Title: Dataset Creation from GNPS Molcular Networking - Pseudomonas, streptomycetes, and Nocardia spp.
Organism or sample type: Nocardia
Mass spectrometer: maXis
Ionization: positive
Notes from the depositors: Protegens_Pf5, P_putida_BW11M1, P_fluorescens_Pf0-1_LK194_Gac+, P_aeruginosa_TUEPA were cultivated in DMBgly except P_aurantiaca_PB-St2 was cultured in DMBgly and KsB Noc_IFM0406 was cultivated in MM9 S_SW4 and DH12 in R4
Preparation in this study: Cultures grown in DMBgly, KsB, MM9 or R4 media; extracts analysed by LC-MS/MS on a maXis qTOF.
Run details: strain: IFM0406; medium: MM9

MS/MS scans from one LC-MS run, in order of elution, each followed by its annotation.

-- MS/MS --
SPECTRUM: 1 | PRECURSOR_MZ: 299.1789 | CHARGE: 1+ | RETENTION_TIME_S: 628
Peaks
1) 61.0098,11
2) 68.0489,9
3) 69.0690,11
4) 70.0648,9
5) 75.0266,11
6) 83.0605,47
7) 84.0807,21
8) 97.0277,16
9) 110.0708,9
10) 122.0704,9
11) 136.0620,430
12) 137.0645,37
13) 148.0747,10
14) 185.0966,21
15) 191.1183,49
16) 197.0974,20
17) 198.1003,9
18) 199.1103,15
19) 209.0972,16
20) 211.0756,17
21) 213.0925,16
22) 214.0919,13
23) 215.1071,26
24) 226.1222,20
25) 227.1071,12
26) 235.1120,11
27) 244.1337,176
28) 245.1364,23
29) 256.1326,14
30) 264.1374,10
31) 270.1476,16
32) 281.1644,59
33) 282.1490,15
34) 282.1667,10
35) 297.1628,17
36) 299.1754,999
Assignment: Best ion formula, uncertain: C18H23N2O2+.
Fragment ions: 83.0605: C4H7N2+; 84.0807: C5H10N+; 136.0620: C7H8N2O+•; 185.0966: C13H13O+; 191.1183: C11H15N2O+; 197.0974: C14H13O+; 215.1071: C14H15O2+ (loss of C4H8N2); 226.1222: C15H16NO+ (loss of C3H7NO); 244.1337: C15H18NO2+ (loss of C3H5N); 281.1644: C18H21N2O+ (loss of H2O); 299.1754: C18H23N2O2+ (precursor)

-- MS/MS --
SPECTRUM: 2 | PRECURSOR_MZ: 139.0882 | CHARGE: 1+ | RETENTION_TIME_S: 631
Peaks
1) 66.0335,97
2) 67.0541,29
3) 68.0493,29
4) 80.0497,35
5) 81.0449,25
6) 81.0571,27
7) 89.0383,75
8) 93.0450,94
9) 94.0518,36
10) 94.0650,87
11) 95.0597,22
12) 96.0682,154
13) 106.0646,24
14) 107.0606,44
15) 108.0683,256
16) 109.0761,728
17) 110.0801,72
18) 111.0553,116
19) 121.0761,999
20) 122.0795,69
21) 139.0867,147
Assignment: Likely formula C7H10N2O ([M+H]+, ion C7H11N2O+).
Chance of each structure for C7H10N2O [M+H]+: 2-(3-methylpyrazin-2-yl)ethanol, Cc1nccnc1CCO, p=15%; other, p=85%
Fragment ions: 66.0335: C4H4N+ (loss of C3H7NO); 93.0450: C5H5N2+ (loss of C2H6O); 94.0650: C6H8N+ (loss of CH3NO); 107.0606: C6H7N2+ (loss of CH4O); 108.0683: C6H8N2+•; 109.0761: C6H9N2+ (loss of CH2O); 111.0553: C5H7N2O+ (loss of C2H4); 121.0761: C7H9N2+ (loss of H2O); 139.0867: C7H11N2O+ (precursor)

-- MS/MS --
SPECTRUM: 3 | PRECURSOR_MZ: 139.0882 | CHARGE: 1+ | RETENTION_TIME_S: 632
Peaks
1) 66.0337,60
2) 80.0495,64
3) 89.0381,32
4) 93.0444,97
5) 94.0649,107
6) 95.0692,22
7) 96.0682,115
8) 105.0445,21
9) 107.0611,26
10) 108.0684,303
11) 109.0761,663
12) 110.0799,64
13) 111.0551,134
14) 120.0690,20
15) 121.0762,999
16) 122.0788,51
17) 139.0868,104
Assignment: Likely formula C7H10N2O ([M+H]+, ion C7H11N2O+).
Chance of each structure for C7H10N2O [M+H]+: 2-(3-methylpyrazin-2-yl)ethanol, Cc1nccnc1CCO, p=15%; other, p=85%
Fragment ions: 66.0337: C4H4N+ (loss of C3H7NO); 80.0495: C5H6N+ (loss of C2H5NO); 93.0444: C5H5N2+ (loss of C2H6O); 94.0649: C6H8N+ (loss of CH3NO); 108.0684: C6H8N2+•; 109.0761: C6H9N2+ (loss of CH2O); 111.0551: C5H7N2O+ (loss of C2H4); 121.0762: C7H9N2+ (loss of H2O); 139.0868: C7H11N2O+ (precursor)

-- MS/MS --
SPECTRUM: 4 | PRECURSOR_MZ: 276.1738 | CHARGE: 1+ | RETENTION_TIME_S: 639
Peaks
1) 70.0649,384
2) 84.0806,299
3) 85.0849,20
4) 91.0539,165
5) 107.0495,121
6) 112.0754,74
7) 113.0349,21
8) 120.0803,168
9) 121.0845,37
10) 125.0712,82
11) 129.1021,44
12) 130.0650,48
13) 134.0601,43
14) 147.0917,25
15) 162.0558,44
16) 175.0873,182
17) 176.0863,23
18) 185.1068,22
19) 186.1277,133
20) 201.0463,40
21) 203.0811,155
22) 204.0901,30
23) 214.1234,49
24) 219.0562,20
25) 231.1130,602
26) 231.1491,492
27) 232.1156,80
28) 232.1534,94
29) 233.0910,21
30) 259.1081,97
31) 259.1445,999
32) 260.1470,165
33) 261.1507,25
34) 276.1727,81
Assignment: Best ion formula, uncertain: C15H22N3O2+.
Chance of each structure for C15H21N3O2 [M+H]+: 3-(4-aminobutyl)-6-benzylpiperazine-2,5-dione, NCCCCC1NC(=O)C(Cc2ccccc2)NC1=O, p=53%; other, p=47%
Fragment ions: 70.0649: C4H8N+; 84.0806: C5H10N+; 91.0539: C7H7+; 107.0495: C7H7O+; 112.0754: C6H10NO+; 120.0803: C8H10N+; 125.0712: C6H9N2O+; 129.1021: C6H13N2O+; 130.0650: C9H8N+; 134.0601: C8H8NO+; 162.0558: C9H8NO2+; 175.0873: C10H11N2O+; 186.1277: C13H16N+ (loss of C2H6N2O2); 203.0811: C11H11N2O2+ (loss of C4H11N); 214.1234: C14H16NO+ (loss of CH6N2O); 231.1130: C13H15N2O2+ (loss of C2H7N); 231.1491: C14H19N2O+ (loss of CH3NO); 259.1445: C15H19N2O2+ (loss of NH3); 276.1727: C15H22N3O2+ (precursor)

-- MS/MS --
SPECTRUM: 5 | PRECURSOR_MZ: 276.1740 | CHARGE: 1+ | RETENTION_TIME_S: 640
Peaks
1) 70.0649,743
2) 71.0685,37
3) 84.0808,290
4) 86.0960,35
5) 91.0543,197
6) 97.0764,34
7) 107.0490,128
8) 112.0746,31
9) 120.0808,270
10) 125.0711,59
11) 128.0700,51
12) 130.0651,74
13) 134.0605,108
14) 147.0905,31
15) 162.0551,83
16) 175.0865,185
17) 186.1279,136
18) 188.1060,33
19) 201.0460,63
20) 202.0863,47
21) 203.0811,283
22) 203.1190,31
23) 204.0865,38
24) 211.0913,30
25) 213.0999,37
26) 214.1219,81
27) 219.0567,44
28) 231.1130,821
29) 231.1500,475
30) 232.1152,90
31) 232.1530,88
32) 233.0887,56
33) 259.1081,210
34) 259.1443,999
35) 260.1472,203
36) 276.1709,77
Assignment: Best ion formula, uncertain: C15H22N3O2+.
Fragment ions: 70.0649: C4H8N+; 84.0808: C5H10N+; 91.0543: C7H7+; 107.0490: C7H7O+; 120.0808: C8H10N+; 125.0711: C6H9N2O+; 128.0700: C6H10NO2+; 130.0651: C9H8N+; 134.0605: C8H8NO+; 162.0551: C9H8NO2+; 175.0865: C10H11N2O+; 186.1279: C13H16N+ (loss of C2H6N2O2); 202.0863: C12H12NO2+ (loss of C3H10N2); 203.0811: C11H11N2O2+ (loss of C4H11N); 214.1219: C14H16NO+ (loss of CH6N2O); 231.1130: C13H15N2O2+ (loss of C2H7N); 231.1500: C14H19N2O+ (loss of CH3NO); 259.1443: C15H19N2O2+ (loss of NH3); 276.1709: C15H22N3O2+ (precursor)

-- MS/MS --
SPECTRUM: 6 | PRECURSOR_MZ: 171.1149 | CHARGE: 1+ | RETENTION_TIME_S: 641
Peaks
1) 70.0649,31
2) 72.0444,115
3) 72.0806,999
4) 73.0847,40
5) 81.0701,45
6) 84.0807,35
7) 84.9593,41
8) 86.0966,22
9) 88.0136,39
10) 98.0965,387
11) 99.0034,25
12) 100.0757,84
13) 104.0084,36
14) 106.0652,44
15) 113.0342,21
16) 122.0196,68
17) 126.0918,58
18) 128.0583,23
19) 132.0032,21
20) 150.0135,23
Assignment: Ion formula C8H15N2O2+; adduct and structure open. Likely class: Carboxylic acids and derivatives.
Fragment ions: 72.0444: C3H6NO+ (loss of C5H9NO); 72.0806: C4H10N+ (loss of C4H5NO2); 81.0701: C6H9+ (loss of C2H6N2O2); 98.0965: C6H12N+ (loss of C2H3NO2); 100.0757: C5H10NO+ (loss of C3H5NO); 106.0652: C7H8N+ (loss of CH7NO2); 126.0918: C7H12NO+ (loss of CH3NO)

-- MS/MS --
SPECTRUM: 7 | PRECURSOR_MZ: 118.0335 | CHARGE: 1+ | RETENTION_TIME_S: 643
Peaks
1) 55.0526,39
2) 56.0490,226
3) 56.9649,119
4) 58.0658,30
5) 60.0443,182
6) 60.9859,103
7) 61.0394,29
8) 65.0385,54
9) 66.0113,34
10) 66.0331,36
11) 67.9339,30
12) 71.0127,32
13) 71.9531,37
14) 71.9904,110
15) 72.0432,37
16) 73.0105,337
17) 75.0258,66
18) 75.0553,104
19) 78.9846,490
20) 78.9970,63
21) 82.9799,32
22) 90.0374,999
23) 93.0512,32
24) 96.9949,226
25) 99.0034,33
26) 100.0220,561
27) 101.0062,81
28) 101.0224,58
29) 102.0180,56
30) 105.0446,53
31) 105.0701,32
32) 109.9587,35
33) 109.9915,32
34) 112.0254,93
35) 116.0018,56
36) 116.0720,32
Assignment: Likely formula C4H7NOS ([M+H]+, ion C4H8NOS+).
Fragment ions: 56.0490: C3H6N+ (loss of CH2OS); 60.0443: C2H6NO+ (loss of C2H2S); 71.9904: C2H2NS+ (loss of C2H6O); 73.0105: C3H5S+ (loss of CH3NO); 75.0258: C3H7S+ (loss of HNCO); 90.0374: C3H8NS+ (loss of CO); 100.0220: C4H6NS+ (loss of H2O); 101.0062: C4H5OS+ (loss of NH3)

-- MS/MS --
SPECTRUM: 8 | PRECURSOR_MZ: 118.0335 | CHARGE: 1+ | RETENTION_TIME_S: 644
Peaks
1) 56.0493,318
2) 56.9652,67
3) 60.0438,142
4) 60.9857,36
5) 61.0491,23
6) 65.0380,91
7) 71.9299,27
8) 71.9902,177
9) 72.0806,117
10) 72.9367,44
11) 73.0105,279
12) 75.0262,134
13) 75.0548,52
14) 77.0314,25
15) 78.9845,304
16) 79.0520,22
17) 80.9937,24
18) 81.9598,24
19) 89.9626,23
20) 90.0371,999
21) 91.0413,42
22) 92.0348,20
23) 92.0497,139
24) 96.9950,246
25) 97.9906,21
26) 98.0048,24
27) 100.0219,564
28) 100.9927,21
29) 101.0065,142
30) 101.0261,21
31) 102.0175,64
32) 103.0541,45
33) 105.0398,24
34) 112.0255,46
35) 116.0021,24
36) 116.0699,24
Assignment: Likely formula C4H7NOS ([M+H]+, ion C4H8NOS+).
Fragment ions: 56.0493: C3H6N+ (loss of CH2OS); 60.0438: C2H6NO+ (loss of C2H2S); 71.9902: C2H2NS+ (loss of C2H6O); 73.0105: C3H5S+ (loss of CH3NO); 75.0262: C3H7S+ (loss of HNCO); 90.0371: C3H8NS+ (loss of CO); 100.0219: C4H6NS+ (loss of H2O); 101.0065: C4H5OS+ (loss of NH3)

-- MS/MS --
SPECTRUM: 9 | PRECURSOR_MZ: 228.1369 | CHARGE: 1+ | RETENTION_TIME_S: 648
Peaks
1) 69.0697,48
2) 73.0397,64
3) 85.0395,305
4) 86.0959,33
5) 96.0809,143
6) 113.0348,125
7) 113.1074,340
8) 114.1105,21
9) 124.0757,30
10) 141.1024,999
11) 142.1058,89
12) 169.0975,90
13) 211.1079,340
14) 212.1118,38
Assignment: Likely formula C10H17N3O3 ([M+H]+, ion C10H18N3O3+). Likely class: Carboxylic acids and derivatives.
Chance of each structure for C10H17N3O3 [M+H]+: Cordycedipeptide A, CCC(C)C1NC(=O)C(CC(N)=O)NC1=O, p=38%; CC(C)CC1NC(=O)C(CC(N)=O)NC1=O, p=18%; other, p=44%
Fragment ions: 69.0697: C5H9+; 73.0397: C2H5N2O+; 85.0395: C3H5N2O+; 96.0809: C6H10N+; 113.0348: C4H5N2O2+; 113.1074: C6H13N2+; 141.1024: C7H13N2O+ (loss of C3H5NO2); 169.0975: C8H13N2O2+ (loss of C2H5NO); 211.1079: C10H15N2O3+ (loss of NH3)

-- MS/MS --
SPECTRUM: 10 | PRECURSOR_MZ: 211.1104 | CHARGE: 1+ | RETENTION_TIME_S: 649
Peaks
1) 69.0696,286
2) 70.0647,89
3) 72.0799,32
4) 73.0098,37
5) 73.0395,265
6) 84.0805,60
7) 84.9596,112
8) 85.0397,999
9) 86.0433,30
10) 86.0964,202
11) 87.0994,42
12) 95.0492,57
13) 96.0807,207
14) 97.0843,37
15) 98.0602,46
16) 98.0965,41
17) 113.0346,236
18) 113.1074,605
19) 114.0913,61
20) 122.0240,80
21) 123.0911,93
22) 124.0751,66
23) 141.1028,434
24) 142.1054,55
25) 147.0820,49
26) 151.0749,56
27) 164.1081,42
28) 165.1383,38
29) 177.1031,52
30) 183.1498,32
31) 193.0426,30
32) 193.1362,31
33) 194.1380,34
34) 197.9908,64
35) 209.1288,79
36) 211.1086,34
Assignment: Ion formula C10H15N2O3+; adduct and structure open.
Fragment ions: 69.0696: C5H9+; 70.0647: C4H8N+; 73.0395: C2H5N2O+; 84.0805: C5H10N+; 85.0397: C3H5N2O+; 86.0964: C5H12N+; 95.0492: C6H7O+; 96.0807: C6H10N+; 98.0602: C5H8NO+; 98.0965: C6H12N+; 113.0346: C4H5N2O2+ (loss of C6H10O); 113.1074: C6H13N2+ (loss of C4H2O3); 114.0913: C6H12NO+ (loss of C4H3NO2); 122.0240: C6H4NO2+ (loss of C4H11NO); 123.0911: C7H11N2+ (loss of C3H4O3); 124.0751: C7H10NO+ (loss of C3H5NO2); 141.1028: C7H13N2O+ (loss of C3H2O2); 151.0749: C9H11O2+ (loss of CH4N2O); 211.1086: C10H15N2O3+ (precursor)

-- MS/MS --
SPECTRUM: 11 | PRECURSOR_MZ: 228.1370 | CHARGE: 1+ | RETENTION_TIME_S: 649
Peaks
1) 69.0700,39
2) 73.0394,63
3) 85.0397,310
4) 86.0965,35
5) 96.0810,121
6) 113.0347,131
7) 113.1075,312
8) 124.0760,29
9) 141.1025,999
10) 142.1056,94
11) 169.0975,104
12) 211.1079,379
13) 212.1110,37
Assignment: Likely formula C10H17N3O3 ([M+H]+, ion C10H18N3O3+). Likely class: Carboxylic acids and derivatives.
Chance of each structure for C10H17N3O3 [M+H]+: Cordycedipeptide A, CCC(C)C1NC(=O)C(CC(N)=O)NC1=O, p=38%; CC(C)CC1NC(=O)C(CC(N)=O)NC1=O, p=18%; other, p=44%
Fragment ions: 73.0394: C2H5N2O+; 85.0397: C3H5N2O+; 96.0810: C6H10N+; 113.0347: C4H5N2O2+; 113.1075: C6H13N2+; 141.1025: C7H13N2O+ (loss of C3H5NO2); 169.0975: C8H13N2O2+ (loss of C2H5NO); 211.1079: C10H15N2O3+ (loss of NH3)

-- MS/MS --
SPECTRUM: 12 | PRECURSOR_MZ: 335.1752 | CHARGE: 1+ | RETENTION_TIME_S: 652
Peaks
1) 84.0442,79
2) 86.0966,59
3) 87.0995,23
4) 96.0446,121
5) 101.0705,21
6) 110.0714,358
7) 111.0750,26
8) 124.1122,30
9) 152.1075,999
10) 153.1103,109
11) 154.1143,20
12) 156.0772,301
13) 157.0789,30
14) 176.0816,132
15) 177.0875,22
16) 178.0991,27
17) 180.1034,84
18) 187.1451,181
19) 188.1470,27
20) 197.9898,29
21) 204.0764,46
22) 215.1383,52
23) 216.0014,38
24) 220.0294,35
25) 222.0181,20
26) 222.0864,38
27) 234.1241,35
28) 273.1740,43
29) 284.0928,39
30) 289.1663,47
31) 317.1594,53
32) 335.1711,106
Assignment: Ion formula C16H23N4O4+; adduct and structure open. Likely class: Carboxylic acids and derivatives.
Fragment ions: 84.0442: C4H6NO+; 86.0966: C5H12N+; 96.0446: C5H6NO+; 110.0714: C5H8N3+; 152.1075: C9H14NO+; 156.0772: C6H10N3O2+; 176.0816: C9H10N3O+; 187.1451: C9H19N2O2+; 204.0764: C10H10N3O2+; 215.1383: C10H19N2O3+; 289.1663: C15H21N4O2+ (loss of CH2O2); 317.1594: C16H21N4O3+ (loss of H2O); 335.1711: C16H23N4O4+ (precursor)

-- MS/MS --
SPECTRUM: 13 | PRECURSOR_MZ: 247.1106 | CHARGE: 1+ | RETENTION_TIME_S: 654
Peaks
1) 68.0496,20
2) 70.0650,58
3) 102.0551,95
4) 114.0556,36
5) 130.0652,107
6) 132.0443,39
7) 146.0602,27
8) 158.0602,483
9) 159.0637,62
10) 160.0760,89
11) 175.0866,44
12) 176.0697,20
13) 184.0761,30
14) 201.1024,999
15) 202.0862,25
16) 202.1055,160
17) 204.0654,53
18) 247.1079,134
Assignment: Likely formula C13H14N2O3 ([M+H]+, ion C13H15N2O3+). Likely class: Carboxylic acids and derivatives.
Chance of each structure for C13H14N2O3 [M+H]+: CC1NC(C(=O)O)CC12C(=O)Nc1ccccc12 (in silico), p=10%; CC1NC(C)C2(OC1=O)C(=O)Nc1ccccc12 (in silico), p=3%; other, p=87%
Fragment ions: 70.0650: C4H8N+; 102.0551: C4H8NO2+; 130.0652: C9H8N+; 158.0602: C10H8NO+ (loss of C3H7NO2); 160.0760: C10H10NO+ (loss of C3H5NO2); 175.0866: C10H11N2O+ (loss of C3H4O2); 201.1024: C12H13N2O+ (loss of CH2O2); 204.0654: C11H10NO3+ (loss of C2H5N); 247.1079: C13H15N2O3+ (precursor)

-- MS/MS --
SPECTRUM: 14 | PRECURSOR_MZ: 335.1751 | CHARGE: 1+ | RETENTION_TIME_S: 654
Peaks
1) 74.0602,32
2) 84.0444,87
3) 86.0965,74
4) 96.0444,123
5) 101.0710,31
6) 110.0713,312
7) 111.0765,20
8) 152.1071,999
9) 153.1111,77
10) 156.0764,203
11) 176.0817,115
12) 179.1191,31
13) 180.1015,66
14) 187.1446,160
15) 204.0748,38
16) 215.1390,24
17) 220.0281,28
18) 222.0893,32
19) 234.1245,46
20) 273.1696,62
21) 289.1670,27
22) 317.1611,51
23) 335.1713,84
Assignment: Ion formula C16H23N4O4+; adduct and structure open. Likely class: Carboxylic acids and derivatives.
Fragment ions: 84.0444: C4H6NO+; 86.0965: C5H12N+; 96.0444: C5H6NO+; 110.0713: C5H8N3+; 152.1071: C9H14NO+; 156.0764: C6H10N3O2+; 176.0817: C9H10N3O+; 180.1015: C10H14NO2+; 187.1446: C9H19N2O2+; 234.1245: C12H16N3O2+; 273.1696: C15H21N4O+ (loss of CH2O3); 317.1611: C16H21N4O3+ (loss of H2O); 335.1713: C16H23N4O4+ (precursor)

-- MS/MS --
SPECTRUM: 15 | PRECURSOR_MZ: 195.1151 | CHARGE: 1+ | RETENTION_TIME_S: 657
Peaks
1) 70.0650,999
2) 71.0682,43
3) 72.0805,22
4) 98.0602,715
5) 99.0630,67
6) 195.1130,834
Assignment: Ion formula C10H15N2O2+; adduct and structure open.
Fragment ions: 70.0650: C4H8N+; 98.0602: C5H8NO+ (loss of C5H7NO); 195.1130: C10H15N2O2+ (precursor)

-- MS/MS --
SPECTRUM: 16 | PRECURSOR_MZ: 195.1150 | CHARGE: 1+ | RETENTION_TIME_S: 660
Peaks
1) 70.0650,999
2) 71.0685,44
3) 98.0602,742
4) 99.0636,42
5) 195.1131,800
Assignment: Ion formula C10H15N2O2+; adduct and structure open.
Fragment ions: 70.0650: C4H8N+; 98.0602: C5H8NO+ (loss of C5H7NO); 195.1131: C10H15N2O2+ (precursor)

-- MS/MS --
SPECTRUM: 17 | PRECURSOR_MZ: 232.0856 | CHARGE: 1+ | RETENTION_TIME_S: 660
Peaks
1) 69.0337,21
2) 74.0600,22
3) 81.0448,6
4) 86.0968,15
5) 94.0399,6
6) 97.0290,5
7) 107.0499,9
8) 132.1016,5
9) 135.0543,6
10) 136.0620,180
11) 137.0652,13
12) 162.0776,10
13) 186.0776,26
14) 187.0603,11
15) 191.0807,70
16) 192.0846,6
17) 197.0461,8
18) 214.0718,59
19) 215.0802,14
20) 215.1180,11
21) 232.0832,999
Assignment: Likely formula C10H9N5O2 ([M+H]+, ion C10H10N5O2+). Likely class: Imidazopyrimidines.
Chance of each structure for C10H9N5O2 [M+H]+: [5-(6-aminopurin-9-yl)furan-2-yl]methanol, Nc1ncnc2c1ncn2-c1ccc(CO)o1, p=18%; other, p=82%
Fragment ions: 69.0337: C4H5O+; 107.0499: C7H7O+; 136.0620: C5H6N5+ (loss of C5H4O2); 162.0776: C7H8N5+ (loss of C3H2O2); 186.0776: C9H8N5+ (loss of CH2O2); 187.0603: C9H7N4O+ (loss of CH3NO); 191.0807: C8H9N5O+•; 214.0718: C10H8N5O+ (loss of H2O); 232.0832: C10H10N5O2+ (precursor)

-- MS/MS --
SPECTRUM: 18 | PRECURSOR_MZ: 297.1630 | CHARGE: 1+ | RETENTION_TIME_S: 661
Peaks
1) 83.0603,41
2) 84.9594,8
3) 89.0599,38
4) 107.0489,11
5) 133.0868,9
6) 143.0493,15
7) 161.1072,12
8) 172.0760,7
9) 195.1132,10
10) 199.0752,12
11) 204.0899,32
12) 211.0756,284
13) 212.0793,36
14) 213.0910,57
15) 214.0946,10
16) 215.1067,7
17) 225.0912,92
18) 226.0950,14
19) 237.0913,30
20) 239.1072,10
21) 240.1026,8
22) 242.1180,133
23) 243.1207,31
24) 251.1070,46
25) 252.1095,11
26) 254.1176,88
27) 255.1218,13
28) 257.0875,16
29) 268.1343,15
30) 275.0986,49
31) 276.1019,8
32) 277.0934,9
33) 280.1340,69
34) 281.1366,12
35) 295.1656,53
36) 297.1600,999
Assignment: Likely formula C18H20N2O2 ([M+H]+, ion C18H21N2O2+).
Chance of each structure for C18H20N2O2 [M+H]+: Piperazinomycin, Oc1ccc2cc1Oc1ccc(cc1)CC1CNC(CN1)C2, p=10%; Oc1cccc2c1Oc1ccc(cc1)CC1CNC(CN1)C2, p=8%; Oc1ccc2cc1Oc1cccc(c1)CC1CNC(CN1)C2, p=3%; other, p=79%
Fragment ions: 83.0603: C4H7N2+; 143.0493: C10H7O+; 161.1072: C10H13N2+; 199.0752: C13H11O2+ (loss of C5H10N2); 204.0899: C11H12N2O2+•; 211.0756: C14H11O2+ (loss of C4H10N2); 213.0910: C14H13O2+ (loss of C4H8N2); 225.0912: C15H13O2+ (loss of C3H8N2); 237.0913: C16H13O2+ (loss of C2H8N2); 242.1180: C15H16NO2+ (loss of C3H5N); 251.1070: C17H15O2+ (loss of CH6N2); 254.1176: C16H16NO2+ (loss of C2H5N); 268.1343: C17H18NO2+ (loss of CH3N); 280.1340: C18H18NO2+ (loss of NH3); 297.1600: C18H21N2O2+ (precursor)
